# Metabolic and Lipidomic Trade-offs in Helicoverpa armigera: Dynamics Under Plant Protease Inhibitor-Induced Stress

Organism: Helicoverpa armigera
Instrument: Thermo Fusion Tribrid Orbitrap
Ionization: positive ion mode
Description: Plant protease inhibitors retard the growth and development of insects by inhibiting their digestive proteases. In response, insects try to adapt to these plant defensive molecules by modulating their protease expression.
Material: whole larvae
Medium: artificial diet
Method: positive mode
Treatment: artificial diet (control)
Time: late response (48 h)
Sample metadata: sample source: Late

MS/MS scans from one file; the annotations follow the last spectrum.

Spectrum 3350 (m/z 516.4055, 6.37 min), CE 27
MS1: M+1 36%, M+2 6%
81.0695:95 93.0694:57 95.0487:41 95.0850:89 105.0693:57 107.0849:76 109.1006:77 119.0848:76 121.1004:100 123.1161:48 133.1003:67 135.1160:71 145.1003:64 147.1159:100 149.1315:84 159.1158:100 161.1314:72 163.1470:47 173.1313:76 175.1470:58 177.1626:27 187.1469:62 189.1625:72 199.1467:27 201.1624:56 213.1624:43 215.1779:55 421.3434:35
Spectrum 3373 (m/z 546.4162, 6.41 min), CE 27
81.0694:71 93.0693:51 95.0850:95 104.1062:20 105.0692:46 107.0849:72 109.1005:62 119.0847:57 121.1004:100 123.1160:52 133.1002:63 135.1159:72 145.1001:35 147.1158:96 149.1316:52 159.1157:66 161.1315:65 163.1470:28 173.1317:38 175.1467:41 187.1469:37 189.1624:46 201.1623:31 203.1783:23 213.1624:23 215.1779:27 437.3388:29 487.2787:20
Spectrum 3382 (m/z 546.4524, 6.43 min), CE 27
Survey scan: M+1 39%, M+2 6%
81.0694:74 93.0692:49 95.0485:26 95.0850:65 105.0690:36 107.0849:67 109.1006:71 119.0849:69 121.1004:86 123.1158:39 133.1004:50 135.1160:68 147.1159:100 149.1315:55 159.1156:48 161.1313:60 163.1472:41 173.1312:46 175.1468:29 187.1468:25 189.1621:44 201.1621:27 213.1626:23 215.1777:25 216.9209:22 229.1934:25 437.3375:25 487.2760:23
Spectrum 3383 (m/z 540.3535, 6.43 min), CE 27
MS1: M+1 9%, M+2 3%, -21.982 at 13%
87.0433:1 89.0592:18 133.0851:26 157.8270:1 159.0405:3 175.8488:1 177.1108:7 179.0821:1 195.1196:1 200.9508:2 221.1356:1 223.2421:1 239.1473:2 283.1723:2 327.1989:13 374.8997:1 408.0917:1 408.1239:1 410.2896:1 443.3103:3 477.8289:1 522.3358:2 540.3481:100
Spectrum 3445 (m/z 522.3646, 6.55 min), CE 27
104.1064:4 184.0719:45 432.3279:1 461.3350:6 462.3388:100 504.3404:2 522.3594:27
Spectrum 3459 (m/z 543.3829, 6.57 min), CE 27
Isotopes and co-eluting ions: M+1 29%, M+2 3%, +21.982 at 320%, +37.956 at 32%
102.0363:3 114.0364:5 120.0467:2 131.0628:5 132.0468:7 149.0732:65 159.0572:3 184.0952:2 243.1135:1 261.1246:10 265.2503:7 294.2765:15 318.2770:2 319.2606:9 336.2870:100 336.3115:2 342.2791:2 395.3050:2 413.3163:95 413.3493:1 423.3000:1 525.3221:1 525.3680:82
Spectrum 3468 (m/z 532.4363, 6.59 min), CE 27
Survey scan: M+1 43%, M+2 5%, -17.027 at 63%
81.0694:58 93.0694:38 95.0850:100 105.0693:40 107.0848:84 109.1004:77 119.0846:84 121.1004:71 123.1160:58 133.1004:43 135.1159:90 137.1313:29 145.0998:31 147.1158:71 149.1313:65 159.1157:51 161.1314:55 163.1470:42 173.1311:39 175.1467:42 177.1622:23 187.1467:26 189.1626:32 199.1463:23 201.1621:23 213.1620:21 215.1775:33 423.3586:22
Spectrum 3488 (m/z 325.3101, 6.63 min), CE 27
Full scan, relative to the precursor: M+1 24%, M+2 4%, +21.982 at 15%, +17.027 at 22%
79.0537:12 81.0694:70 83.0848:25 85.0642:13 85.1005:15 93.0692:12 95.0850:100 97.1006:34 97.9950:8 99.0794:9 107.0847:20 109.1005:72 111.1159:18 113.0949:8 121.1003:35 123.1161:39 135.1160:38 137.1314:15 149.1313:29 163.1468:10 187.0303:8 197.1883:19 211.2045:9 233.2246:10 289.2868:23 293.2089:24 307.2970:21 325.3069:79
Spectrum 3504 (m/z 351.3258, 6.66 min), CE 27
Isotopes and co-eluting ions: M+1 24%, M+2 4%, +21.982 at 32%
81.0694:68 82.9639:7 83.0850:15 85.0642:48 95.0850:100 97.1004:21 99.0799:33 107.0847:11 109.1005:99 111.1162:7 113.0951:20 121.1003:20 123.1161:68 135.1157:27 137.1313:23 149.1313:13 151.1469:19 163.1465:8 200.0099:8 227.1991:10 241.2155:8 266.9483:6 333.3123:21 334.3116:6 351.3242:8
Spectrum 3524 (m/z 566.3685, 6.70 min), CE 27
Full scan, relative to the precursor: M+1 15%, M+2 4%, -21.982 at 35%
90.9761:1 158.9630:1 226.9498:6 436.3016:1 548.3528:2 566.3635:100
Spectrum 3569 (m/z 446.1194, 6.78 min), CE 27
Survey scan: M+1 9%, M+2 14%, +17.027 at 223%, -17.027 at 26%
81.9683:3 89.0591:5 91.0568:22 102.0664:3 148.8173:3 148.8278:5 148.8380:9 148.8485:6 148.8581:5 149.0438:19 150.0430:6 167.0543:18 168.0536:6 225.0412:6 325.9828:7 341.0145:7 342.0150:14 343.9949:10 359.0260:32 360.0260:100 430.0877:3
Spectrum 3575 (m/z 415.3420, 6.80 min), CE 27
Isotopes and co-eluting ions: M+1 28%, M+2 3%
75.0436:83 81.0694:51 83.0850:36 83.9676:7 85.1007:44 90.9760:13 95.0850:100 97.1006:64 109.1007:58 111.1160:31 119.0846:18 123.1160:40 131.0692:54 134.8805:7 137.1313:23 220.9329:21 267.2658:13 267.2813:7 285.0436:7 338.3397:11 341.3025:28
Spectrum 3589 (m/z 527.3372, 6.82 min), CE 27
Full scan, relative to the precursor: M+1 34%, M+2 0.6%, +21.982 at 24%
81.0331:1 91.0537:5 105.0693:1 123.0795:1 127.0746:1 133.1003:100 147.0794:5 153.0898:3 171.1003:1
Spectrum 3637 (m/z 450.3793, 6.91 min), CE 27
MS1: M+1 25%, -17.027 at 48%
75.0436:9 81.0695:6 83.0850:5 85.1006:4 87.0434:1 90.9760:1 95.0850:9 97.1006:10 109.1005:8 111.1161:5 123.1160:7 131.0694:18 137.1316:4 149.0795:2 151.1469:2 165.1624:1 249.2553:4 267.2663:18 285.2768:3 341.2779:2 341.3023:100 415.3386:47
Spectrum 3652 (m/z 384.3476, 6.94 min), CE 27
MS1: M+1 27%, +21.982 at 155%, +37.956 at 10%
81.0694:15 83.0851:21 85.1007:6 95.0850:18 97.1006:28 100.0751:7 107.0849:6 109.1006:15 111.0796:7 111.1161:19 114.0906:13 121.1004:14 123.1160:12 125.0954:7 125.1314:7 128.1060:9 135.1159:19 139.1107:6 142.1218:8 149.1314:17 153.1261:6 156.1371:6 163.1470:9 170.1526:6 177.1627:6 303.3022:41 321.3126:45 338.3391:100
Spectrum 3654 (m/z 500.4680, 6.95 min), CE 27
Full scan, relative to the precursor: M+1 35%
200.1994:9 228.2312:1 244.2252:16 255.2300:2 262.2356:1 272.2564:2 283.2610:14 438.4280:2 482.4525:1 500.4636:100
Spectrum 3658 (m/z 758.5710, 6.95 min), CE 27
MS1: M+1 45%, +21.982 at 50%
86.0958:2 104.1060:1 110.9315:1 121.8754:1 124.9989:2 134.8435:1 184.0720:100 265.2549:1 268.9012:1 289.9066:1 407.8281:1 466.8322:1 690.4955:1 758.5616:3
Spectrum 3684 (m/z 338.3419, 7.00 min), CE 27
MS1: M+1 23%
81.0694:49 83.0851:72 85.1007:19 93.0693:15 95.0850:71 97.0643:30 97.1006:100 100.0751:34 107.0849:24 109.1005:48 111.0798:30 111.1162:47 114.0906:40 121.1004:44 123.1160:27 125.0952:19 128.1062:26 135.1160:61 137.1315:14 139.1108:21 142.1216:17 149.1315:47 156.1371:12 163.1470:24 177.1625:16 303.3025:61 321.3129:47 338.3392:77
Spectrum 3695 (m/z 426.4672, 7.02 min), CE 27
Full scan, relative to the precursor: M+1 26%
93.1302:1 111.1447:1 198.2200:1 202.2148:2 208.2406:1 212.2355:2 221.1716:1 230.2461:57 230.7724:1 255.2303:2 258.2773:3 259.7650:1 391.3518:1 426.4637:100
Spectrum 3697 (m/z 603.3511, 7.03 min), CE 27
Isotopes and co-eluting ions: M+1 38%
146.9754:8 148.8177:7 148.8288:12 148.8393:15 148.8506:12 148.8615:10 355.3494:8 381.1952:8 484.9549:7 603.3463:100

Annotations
3350 (516.4055): C32H54NO4+; most likely C32H50O4 as [M+NH4]+. No structure assigned.
Peak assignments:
  81.0695: C6H9+
  93.0694: C7H9+
  95.0487: C6H7O+
  95.0850: C7H11+
  105.0693: C8H9+
  107.0849: C8H11+
  109.1006: C8H13+
  119.0848: C9H11+
  121.1004: C9H13+
  123.1161: C9H15+
  133.1003: C10H13+
  135.1160: C10H15+
  145.1003: C11H13+
  147.1159: C11H15+
  149.1315: C11H17+
  159.1158: C12H15+
  161.1314: C12H17+
  163.1470: C12H19+
  173.1313: C13H17+
  175.1470: C13H19+
  177.1626: C13H21+
  187.1469: C14H19+
  189.1625: C14H21+
  199.1467: C15H19+
  201.1624: C15H21+
  213.1624: C16H21+
  215.1779: C16H23+
  421.3434: C30H45O+ (C2H9NO3 lost)
3373 (546.4162): Composition C33H56NO5+; not identified further. Confidence 0.97.
Peak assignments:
  81.0694: C6H9+
  93.0693: C7H9+
  95.0850: C7H11+
  105.0692: C8H9+
  107.0849: C8H11+
  109.1005: C8H13+
  119.0847: C9H11+
  121.1004: C9H13+
  123.1160: C9H15+
  133.1002: C10H13+
  135.1159: C10H15+
  145.1001: C11H13+
  147.1158: C11H15+
  149.1316: C11H17+
  159.1157: C12H15+
  161.1315: C12H17+
  163.1470: C12H19+
  173.1317: C13H17+
  175.1467: C13H19+
  187.1469: C14H19+
  189.1624: C14H21+
  201.1623: C15H21+
  203.1783: C15H23+
  213.1624: C16H21+
  215.1779: C16H23+
  437.3388: C30H45O2+
3382 (546.4524): Ion formula probably C34H60NO4+.
Peak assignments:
  81.0694: C6H9+
  93.0692: C7H9+
  95.0485: C6H7O+
  95.0850: C7H11+
  105.0690: C8H9+
  107.0849: C8H11+
  109.1006: C8H13+
  119.0849: C9H11+
  121.1004: C9H13+
  123.1158: C9H15+
  133.1004: C10H13+
  135.1160: C10H15+
  147.1159: C11H15+
  149.1315: C11H17+
  159.1156: C12H15+
  161.1313: C12H17+
  163.1472: C12H19+
  173.1312: C13H17+
  175.1468: C13H19+
  187.1468: C14H19+
  189.1621: C14H21+
  201.1621: C15H21+
  213.1626: C16H21+
  215.1777: C16H23+
  229.1934: C17H25+
3383 (540.3535): Level 3: related to the [M+Na]+ ion of 3-hydroxyoctadecanoyl glutamic acid, CCCCCCCCCCCCCCCC(O)CC(=O)NC(CCC(=O)O)C(=O)O, with +C4H8O2 (+88.0524 Da). Ion C27H51NNaO8+, neutral C27H51NO8. The scaffold is a hypothesis.
Peak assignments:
  87.0433: C4H7O2+
  239.1473: C10H23O6+
  283.1723: C12H27O7+
  327.1989: C14H31O8+
  540.3481: C27H51NNaO8+ (precursor)
3445 (522.3646): No confident match or formula.
3459 (543.3829): C29H55N2O5S+; most likely C29H54N2O5S as [M+H]+. No structure assigned. Likely class: Fatty Acyls. Confidence 0.95.
Ranked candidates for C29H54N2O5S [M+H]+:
  CCCCCCCCC=CCCCCCCCC(=O)SCCNC(=O)CCNC(=O)C(O)C(C)(C)CO (in silico) 17%
  something else 83%
Peak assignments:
  114.0364: C5H8NS+
  131.0628: C5H11N2S+
  132.0468: C5H10NOS+
  149.0732: C5H13N2OS+
  261.1246: C11H21N2O3S+
  265.2503: C18H33O+
  294.2765: C19H36NO+
  319.2606: C21H35O2+
  336.2870: C21H38NO2+
  413.3163: C23H45N2O2S+
  525.3680: C29H53N2O4S+ (H2O lost)
3468 (532.4363): Composition C33H58NO4+; not identified further. Confidence 1.00.
Peak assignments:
  81.0694: C6H9+
  93.0694: C7H9+
  95.0850: C7H11+
  105.0693: C8H9+
  107.0848: C8H11+
  109.1004: C8H13+
  119.0846: C9H11+
  121.1004: C9H13+
  123.1160: C9H15+
  133.1004: C10H13+
  135.1159: C10H15+
  137.1313: C10H17+
  145.0998: C11H13+
  147.1158: C11H15+
  149.1313: C11H17+
  159.1157: C12H15+
  161.1314: C12H17+
  163.1470: C12H19+
  173.1311: C13H17+
  175.1467: C13H19+
  177.1622: C13H21+
  187.1467: C14H19+
  189.1626: C14H21+
  199.1463: C15H19+
  201.1621: C15H21+
  213.1620: C16H21+
  215.1775: C16H23+
  423.3586: C30H47O+
3488 (325.3101): Composition C21H41O2+; not identified further.
Peak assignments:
  79.0537: C6H7+
  81.0694: C6H9+
  83.0848: C6H11+
  85.0642: C5H9O+
  85.1005: C6H13+
  93.0692: C7H9+
  95.0850: C7H11+
  97.1006: C7H13+
  99.0794: C6H11O+
  107.0847: C8H11+
  109.1005: C8H13+
  111.1159: C8H15+
  113.0949: C7H13O+
  121.1003: C9H13+
  123.1161: C9H15+
  135.1160: C10H15+
  137.1314: C10H17+
  149.1313: C11H17+
  163.1468: C12H19+
  197.1883: C13H25O+
  211.2045: C14H27O+
  289.2868: C21H37+ (2 H2O lost)
  307.2970: C21H39O+ (H2O lost)
  325.3069: C21H41O2+ (precursor)
3504 (351.3258): Ion formula probably C23H43O2+.
Peak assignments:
  81.0694: C6H9+
  83.0850: C6H11+
  85.0642: C5H9O+
  95.0850: C7H11+
  97.1004: C7H13+
  99.0799: C6H11O+
  107.0847: C8H11+
  109.1005: C8H13+
  111.1162: C8H15+
  113.0951: C7H13O+
  121.1003: C9H13+
  123.1161: C9H15+
  135.1157: C10H15+
  137.1313: C10H17+
  149.1313: C11H17+
  151.1469: C11H19+
  163.1465: C12H19+
  227.1991: C14H27O2+
  241.2155: C15H29O2+
  333.3123: C23H41O+ (H2O lost)
  351.3242: C23H43O2+ (precursor)
3524 (566.3685): Unknown.
3569 (446.1194): Unassigned.
3575 (415.3420): Composition C24H47O5+; not identified further. Confidence 0.96.
Peak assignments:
  75.0436: C3H7O2+
  81.0694: C6H9+
  83.0850: C6H11+
  85.1007: C6H13+
  95.0850: C7H11+
  97.1006: C7H13+
  109.1007: C8H13+
  111.1160: C8H15+
  119.0846: C9H11+
  123.1160: C9H15+
  131.0692: C6H11O3+
  137.1313: C10H17+
  267.2658: C18H35O+
  341.3025: C21H41O3+ (C3H6O2 lost)
3589 (527.3372): Ion formula probably C32H47O6+.
Peak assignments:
  91.0537: C7H7+
  133.1003: C10H13+
  147.0794: C10H11O+
3637 (450.3793): C24H52NO6+; most likely C24H48O6 as [M+NH4]+. No structure assigned.
Ranked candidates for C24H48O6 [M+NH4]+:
  3-(2,3-Dihydroxypropoxy)-2-hydroxypropyl stearate, CCCCCCCCCCCCCCCCCC(=O)OCC(O)COCC(O)CO 49%
  CCCCCCCCCCCCCCCCCC(=O)OC(CO)COCC(O)CO 9%
  CC(C)CCCCCCCCCCCCCCC(=O)OCC(O)COCC(O)CO 7%
  [2-(2,3-dihydroxypropoxy)-3-hydroxypropyl] octadecanoate, CCCCCCCCCCCCCCCCCC(=O)OCC(CO)OCC(O)CO 4%
  something else 31%
Peak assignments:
  75.0436: C3H7O2+
  81.0695: C6H9+
  83.0850: C6H11+
  85.1006: C6H13+
  95.0850: C7H11+
  97.1006: C7H13+
  109.1005: C8H13+
  111.1161: C8H15+
  123.1160: C9H15+
  131.0694: C6H11O3+
  341.3023: C21H41O3+
  415.3386: C24H47O5+ (H2O + NH3 lost)
3652 (384.3476): C23H46NO3+; most likely C23H45NO3 as [M+H]+. No structure assigned. Confidence 0.93.
Ranked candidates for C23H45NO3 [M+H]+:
  23-amino-23-oxotricosanoic acid, NC(=O)CCCCCCCCCCCCCCCCCCCCCC(=O)O 13%
  something else 87%
Peak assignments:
  81.0694: C6H9+
  83.0851: C6H11+
  85.1007: C6H13+
  95.0850: C7H11+
  97.1006: C7H13+
  100.0751: C5H10NO+
  107.0849: C8H11+
  109.1006: C8H13+
  111.0796: C7H11O+
  111.1161: C8H15+
  114.0906: C6H12NO+
  121.1004: C9H13+
  123.1160: C9H15+
  125.0954: C8H13O+
  125.1314: C9H17+
  128.1060: C7H14NO+
  135.1159: C10H15+
  139.1107: C9H15O+
  142.1218: C8H16NO+
  149.1314: C11H17+
  153.1261: C10H17O+
  156.1371: C9H18NO+
  163.1470: C12H19+
  170.1526: C10H20NO+
  177.1627: C13H21+
  303.3022: C22H39+ (CH7NO3 lost)
  321.3126: C22H41O+ (CH5NO2 lost)
  338.3391: C22H44NO+ (CH2O2 lost)
3654 (500.4680): C30H62NO4+; most likely C30H61NO4 as [M+H]+. No structure assigned. Confidence 0.74.
Ranked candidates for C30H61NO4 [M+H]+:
  CCCCCCCCCCCCCCCC(=O)OCCN(CCCCCCCC)CCOCCO (in silico) 20%
  something else 80%
Peak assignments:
  200.1994: C12H26NO+
  228.2312: C14H30NO+
  244.2252: C14H30NO2+
  255.2300: C16H31O2+
  262.2356: C14H32NO3+
  272.2564: C16H34NO2+
  283.2610: C18H35O2+
  438.4280: C28H56NO2+ (C2H6O2 lost)
  482.4525: C30H60NO3+ (H2O lost)
  500.4636: C30H62NO4+ (precursor)
3658 (758.5710): [M+H]+ of PC 34:2, C42H80NO8P (rule-based lipid annotation).
Peak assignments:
  184.0720: C5H15NO4P+
  758.5616: C42H81NO8P+ (precursor)
3684 (338.3419): Composition C22H44NO+; not identified further. Likely class: Fatty Acyls. May be an in-source fragment.
Peak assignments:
  81.0694: C6H9+
  83.0851: C6H11+
  85.1007: C6H13+
  93.0693: C7H9+
  95.0850: C7H11+
  97.0643: C6H9O+
  97.1006: C7H13+
  100.0751: C5H10NO+
  107.0849: C8H11+
  109.1005: C8H13+
  111.0798: C7H11O+
  111.1162: C8H15+
  114.0906: C6H12NO+
  121.1004: C9H13+
  123.1160: C9H15+
  125.0952: C8H13O+
  128.1062: C7H14NO+
  135.1160: C10H15+
  137.1315: C10H17+
  139.1108: C9H15O+
  142.1216: C8H16NO+
  149.1315: C11H17+
  156.1371: C9H18NO+
  163.1470: C12H19+
  177.1625: C13H21+
  303.3025: C22H39+ (H2O + NH3 lost)
  321.3129: C22H41O+ (NH3 lost)
  338.3392: C22H44NO+ (precursor)
3695 (426.4672): Composition C28H60NO+; not identified further. Confidence 0.99.
Peak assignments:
  230.2461: C14H32NO+
  258.2773: C16H36NO+
  426.4637: C28H60NO+ (precursor)
3697 (603.3511): Unknown.
